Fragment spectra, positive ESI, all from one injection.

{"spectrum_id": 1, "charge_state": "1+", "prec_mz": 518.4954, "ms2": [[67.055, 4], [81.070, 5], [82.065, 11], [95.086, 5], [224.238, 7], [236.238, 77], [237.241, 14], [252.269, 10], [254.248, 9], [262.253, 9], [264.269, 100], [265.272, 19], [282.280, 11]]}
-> Assigned ions: 282.280 C18H36NO+, 264.269 C18H34N+, 236.238 C16H30N+, 82.065 C5H8N+. Level 3: Cer 34:2;O2 | C34H65NO3 | [M+H-H2O]+. Elutes at 410 s.

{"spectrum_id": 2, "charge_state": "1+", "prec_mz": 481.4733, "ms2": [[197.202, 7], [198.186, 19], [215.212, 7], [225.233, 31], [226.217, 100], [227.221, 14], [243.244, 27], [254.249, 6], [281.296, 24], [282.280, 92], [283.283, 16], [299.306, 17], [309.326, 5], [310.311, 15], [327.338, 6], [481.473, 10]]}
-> C30H61N2O2+; most likely C30H60N2O2 as [M+H]+. No structure assigned. Elutes at 411 s.
Ranked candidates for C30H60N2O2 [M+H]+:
  CCCCCCCCCCCCCCCC(=O)NCCNC(=O)CCCCCCCCCCC (in silico): 0.18
  other: 0.82

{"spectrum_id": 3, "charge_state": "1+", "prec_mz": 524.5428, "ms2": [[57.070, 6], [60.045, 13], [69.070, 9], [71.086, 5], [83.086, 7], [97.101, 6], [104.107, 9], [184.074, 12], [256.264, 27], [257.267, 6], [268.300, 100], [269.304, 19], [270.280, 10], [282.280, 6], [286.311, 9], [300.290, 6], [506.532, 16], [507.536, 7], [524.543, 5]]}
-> C34H70NO2+; most likely C34H69NO2 as [M+H]+. No structure assigned. Elutes at 411 s.
Ranked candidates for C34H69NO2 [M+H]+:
  N-[(2S,3R)-3-hydroxyoctadecan-2-yl]hexadecanamide, CCCCCCCCCCCCCCCC(=O)NC(C)C(O)CCCCCCCCCCCCCCC: 0.28
  other: 0.72

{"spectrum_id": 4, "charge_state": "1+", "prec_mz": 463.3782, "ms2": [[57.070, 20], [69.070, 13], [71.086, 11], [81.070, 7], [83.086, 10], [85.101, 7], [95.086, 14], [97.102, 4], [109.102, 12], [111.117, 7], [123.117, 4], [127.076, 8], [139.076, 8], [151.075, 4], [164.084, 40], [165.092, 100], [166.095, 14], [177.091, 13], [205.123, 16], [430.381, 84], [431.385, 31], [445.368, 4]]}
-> Best ion formula, uncertain: C29H51O4+. Another ion of the same compound would help confirm this. Elutes at 414 s.

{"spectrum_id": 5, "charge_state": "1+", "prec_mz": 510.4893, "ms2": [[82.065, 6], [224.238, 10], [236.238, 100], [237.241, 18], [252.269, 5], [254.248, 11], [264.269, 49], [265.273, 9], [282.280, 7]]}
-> ceramide; Cer 32:1;O2; C32H63NO3; [M+H]+. Only the total of carbons and double bonds is known. Elutes at 416 s.

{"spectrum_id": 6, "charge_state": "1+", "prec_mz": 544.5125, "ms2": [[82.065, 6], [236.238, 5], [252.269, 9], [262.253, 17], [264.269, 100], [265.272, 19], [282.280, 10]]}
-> [M+H-H2O]+ of Cer 18:1;O2/18:2, C36H67NO3 (rule-based lipid annotation). Double-bond positions are not determined. Elutes at 416 s.

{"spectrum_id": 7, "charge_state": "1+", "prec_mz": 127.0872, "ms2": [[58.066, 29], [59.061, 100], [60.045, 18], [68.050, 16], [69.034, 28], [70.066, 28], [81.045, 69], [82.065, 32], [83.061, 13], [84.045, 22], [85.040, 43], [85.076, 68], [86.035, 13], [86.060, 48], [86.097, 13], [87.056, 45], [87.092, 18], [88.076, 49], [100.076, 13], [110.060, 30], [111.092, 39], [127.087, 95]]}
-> Composition C6H11N2O+; not identified further. Elutes at 419 s.

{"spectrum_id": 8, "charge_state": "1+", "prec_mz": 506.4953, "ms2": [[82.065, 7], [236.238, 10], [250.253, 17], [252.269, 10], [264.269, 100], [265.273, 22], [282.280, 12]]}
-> Head-group and chain ions give ceramide: Cer 18:1;O2/15:0, C33H65NO3, [M+H-H2O]+. Double-bond positions are not determined. Elutes at 422 s.

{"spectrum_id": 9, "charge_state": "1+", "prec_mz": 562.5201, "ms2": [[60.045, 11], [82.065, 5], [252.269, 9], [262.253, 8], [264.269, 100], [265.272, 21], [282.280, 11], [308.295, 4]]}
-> Assigned ions: 282.280 C18H36NO+, 264.269 C18H34N+, 252.269 C17H34N+, 60.045 C2H6NO+. ceramide; Cer 18:1;O2/18:2; C36H67NO3; [M+H]+. Double-bond positions are not determined. Elutes at 423 s.

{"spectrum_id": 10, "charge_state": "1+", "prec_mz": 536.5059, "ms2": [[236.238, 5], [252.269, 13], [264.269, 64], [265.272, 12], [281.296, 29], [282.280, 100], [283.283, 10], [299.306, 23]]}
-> Level 3: Cer 18:1;O2/16:1 | C34H65NO3 | [M+H]+. Double-bond positions are not determined. Elutes at 425 s.

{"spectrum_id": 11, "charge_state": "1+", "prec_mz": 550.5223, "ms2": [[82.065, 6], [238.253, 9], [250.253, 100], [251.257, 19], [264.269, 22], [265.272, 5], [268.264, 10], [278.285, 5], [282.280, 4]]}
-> C35H68NO3+; most likely C35H67NO3 as [M+H]+. No structure assigned. Class: Sphingolipids. Elutes at 426 s.

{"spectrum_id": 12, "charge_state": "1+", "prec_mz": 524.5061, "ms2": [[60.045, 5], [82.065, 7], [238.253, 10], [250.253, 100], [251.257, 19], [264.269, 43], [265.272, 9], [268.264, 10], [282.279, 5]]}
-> ceramide; Cer 33:1;O2; C33H65NO3; [M+H]+. Only the total of carbons and double bonds is known. Elutes at 431 s.

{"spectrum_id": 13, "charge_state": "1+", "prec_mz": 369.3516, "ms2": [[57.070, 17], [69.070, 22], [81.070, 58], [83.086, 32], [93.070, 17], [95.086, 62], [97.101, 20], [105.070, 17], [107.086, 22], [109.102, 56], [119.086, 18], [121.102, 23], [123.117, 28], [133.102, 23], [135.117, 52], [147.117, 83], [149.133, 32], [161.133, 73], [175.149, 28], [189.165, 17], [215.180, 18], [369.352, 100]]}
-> Composition C27H45+; not identified further. Elutes at 431 s.

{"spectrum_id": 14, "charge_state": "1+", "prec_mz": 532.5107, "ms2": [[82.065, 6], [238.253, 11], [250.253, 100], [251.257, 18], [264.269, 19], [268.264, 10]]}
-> Peaks explained: 268.264 C17H34NO+, 264.269 C18H34N+, 250.253 C17H32N+, 238.253 C16H32N+. C35H66NO2+; most likely C35H67NO3 as [M+H-H2O]+. No structure assigned. Elutes at 431 s.

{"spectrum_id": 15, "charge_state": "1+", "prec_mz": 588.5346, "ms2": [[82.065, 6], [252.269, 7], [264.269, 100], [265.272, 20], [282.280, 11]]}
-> Main product ions: 282.280 C18H36NO+, 264.269 C18H34N+, 252.269 C17H34N+. C38H70NO3+; most likely C38H69NO3 as [M+H]+. No structure assigned. Elutes at 432 s.

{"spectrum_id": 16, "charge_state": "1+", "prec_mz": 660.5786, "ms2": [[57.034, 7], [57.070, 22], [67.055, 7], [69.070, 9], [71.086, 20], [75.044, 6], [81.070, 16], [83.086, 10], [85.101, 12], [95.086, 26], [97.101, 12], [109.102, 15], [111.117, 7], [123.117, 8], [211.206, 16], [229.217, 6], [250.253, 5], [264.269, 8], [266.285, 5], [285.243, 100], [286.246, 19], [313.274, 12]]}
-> Fragment formulas: 285.243 C17H33O3+, 95.086 C7H11+, 71.086 C5H11+, 57.070 C4H9+. C38H78NO7+; most likely C38H74O7 as [M+NH4]+. No structure assigned. Elutes at 432 s.

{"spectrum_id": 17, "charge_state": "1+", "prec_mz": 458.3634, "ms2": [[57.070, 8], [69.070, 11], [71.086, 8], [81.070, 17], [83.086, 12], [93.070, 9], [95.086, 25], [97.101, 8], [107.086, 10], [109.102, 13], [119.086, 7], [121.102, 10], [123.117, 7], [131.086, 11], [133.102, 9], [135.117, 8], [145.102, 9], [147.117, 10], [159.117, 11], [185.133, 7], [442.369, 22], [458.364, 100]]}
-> Assigned ions: 109.102 C8H13+, 95.086 C7H11+, 81.070 C6H9+. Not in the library, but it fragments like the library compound (CC(C)CCCC(C)C1CCC2C3CC=C4CC(NC(CO)C(=O)O)CCC4(C)C3CCC12C) offset by -16.0313 = -CH4. 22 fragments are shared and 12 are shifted. So [M+H]+ of C29H47NO3. Treat the relationship as a lead only. Elutes at 434 s.

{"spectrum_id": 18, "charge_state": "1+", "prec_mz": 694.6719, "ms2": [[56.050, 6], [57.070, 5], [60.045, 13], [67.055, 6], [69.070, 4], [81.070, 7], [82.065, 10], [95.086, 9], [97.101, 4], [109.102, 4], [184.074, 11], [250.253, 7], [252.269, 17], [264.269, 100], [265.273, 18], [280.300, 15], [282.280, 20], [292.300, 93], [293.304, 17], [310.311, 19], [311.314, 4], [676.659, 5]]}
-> C44H88NO4+; most likely C44H87NO4 as [M+H]+. No structure assigned. Class: Sphingolipids. Elutes at 434 s.

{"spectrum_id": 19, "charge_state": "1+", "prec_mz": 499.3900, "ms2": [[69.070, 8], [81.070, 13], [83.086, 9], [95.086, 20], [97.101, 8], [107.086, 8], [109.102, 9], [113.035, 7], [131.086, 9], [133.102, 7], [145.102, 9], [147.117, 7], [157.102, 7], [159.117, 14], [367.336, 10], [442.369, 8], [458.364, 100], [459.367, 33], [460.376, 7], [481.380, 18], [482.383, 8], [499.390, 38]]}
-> Composition C31H51N2O3+; not identified further. Another ion of the same compound would help confirm this. Elutes at 434 s.

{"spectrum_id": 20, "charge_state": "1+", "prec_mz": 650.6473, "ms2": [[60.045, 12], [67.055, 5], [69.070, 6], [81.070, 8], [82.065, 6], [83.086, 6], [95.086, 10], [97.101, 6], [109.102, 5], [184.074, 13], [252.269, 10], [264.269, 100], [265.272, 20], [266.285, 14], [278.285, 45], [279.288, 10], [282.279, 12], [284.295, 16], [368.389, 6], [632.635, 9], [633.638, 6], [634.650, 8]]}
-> [M+H]+ of Cer 42:1;O2, C42H83NO3 (rule-based lipid annotation). Sum composition; the individual chains are not resolved. Elutes at 435 s.

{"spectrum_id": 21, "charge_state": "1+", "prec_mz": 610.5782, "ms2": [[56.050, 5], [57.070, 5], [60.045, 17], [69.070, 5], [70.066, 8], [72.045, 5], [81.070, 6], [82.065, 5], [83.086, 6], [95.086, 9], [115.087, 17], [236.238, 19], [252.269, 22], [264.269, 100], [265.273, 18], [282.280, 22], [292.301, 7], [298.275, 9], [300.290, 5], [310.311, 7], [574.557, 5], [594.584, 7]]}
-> C38H76NO4+; most likely C38H75NO4 as [M+H]+. No structure assigned. Class: Sphingolipids. Elutes at 437 s.

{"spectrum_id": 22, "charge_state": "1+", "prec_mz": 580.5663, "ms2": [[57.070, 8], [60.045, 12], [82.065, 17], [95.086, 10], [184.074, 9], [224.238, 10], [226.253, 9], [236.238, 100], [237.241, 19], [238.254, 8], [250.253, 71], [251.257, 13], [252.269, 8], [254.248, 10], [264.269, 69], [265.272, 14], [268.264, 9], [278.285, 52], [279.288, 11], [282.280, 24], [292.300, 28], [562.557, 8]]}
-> ceramide; Cer 37:1;O2; C37H73NO3; [M+H]+. Only the total of carbons and double bonds is known. Elutes at 445 s.

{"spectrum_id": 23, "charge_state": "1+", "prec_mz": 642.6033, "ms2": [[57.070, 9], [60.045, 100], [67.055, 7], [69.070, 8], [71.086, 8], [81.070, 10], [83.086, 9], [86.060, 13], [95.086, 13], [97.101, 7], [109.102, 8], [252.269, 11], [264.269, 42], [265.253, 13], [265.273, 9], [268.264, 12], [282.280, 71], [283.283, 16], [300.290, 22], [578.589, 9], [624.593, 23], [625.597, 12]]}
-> Assigned ions: 624.593 C39H78NO4+, 282.280 C18H36NO+, 264.269 C18H34N+, 60.045 C2H6NO+. Composition C39H80NO5+; not identified further. Class: Sphingolipids. Elutes at 446 s.

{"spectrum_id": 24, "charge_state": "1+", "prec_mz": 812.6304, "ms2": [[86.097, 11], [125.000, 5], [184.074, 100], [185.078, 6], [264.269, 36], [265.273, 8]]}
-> Not annotated. Elutes at 447 s.

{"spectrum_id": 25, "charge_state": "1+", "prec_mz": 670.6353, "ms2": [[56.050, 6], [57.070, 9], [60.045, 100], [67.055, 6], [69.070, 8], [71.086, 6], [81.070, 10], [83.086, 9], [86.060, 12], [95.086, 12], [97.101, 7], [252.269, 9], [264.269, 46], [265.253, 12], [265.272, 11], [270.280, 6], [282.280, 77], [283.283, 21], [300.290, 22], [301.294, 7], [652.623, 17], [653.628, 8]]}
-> Fragments: 282.280 C18H36NO+, 264.269 C18H34N+, 60.045 C2H6NO+. Composition C41H84NO5+; not identified further. Elutes at 448 s.

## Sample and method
Organism: Mus musculus
Instrument: Q Exactive
Study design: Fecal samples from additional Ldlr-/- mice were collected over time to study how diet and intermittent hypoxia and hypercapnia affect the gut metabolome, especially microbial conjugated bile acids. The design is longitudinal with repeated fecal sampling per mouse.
Sample metadata: material: feces
Title: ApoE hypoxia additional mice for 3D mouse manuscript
